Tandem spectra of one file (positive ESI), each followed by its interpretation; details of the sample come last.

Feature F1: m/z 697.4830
109.0734 = 7; 133.0760 = 6; 154.9875 = 7; 245.2077 = 7; 263.2209 = 16 C14H31O4+; 337.2632 = 19; 597.4806 = 11; 599.5031 = 100 C39H67O4+; 600.5031 = 48; 601.5068 = 8
ID: C39H70O8P+; most likely C39H69O8P as [M+H]+. No structure assigned. Class: Glycerophospholipids. tR 6.4 min.

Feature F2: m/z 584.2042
147.0342 = 26; 177.0126 = 17; 199.0544 = 12; 231.0259 = 26; 325.0875 = 100; 326.0878 = 14; 327.0828 = 14; 379.1006 = 10; 454.1370 = 24; 566.1970 = 11 C28H27F3N7OS+
ID: C28H29F3N7O2S+ fits the precursor and fragments; [M+H]+ of C28H28F3N7O2S. Structure not assigned. tR 1.5 min.

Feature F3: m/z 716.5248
95.0554 = 7; 120.9390 = 7; 263.2211 = 9 C14H31O4+; 337.2643 = 6; 575.5018 = 100 C37H67O4+; 576.5054 = 50; 577.5069 = 16; 599.5052 = 25; 600.4991 = 7 C38H66NO4+; 621.4833 = 23 C34H70O7P+
ID: phosphatidylethanolamine; PE 34:2; C39H74NO8P; [M+H]+. Sum composition; the individual chains are not resolved. tR 7.0 min.

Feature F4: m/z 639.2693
120.0538 = 11; 136.0475 = 11; 229.1359 = 12; 239.0418 = 43; 257.0548 = 68 C13H9N2O4+; 275.0662 = 100; 276.0699 = 11; 439.1573 = 94; 440.1619 = 34; 636.3608 = 13
ID: Formula only (level 4): C35H37F3N2O6, [M+H]+. tR 3.3 min.

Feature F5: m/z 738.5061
120.9398 = 20; 163.9863 = 67; 461.1980 = 37; 474.3783 = 31; 575.5078 = 36 C40H65NO+•; 597.4887 = 56 C39H65O4+; 619.4715 = 26 C34H68O7P+; 695.4586 = 25; 736.6125 = 100; 738.5089 = 36 C41H73NO8P+ precursor
ID: Lipid: PE 36:5 (C41H72NO8P, [M+H]+). tR 7.0 min.

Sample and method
Source given for the study: Several mushrooms species
Mass spectrometer: impact HD
Setting: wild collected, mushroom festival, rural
Material: mushroom fruiting body tissue
Extract: methanol
Title: Mount Pisgah Mushrooms 2019 Samples
MassIVE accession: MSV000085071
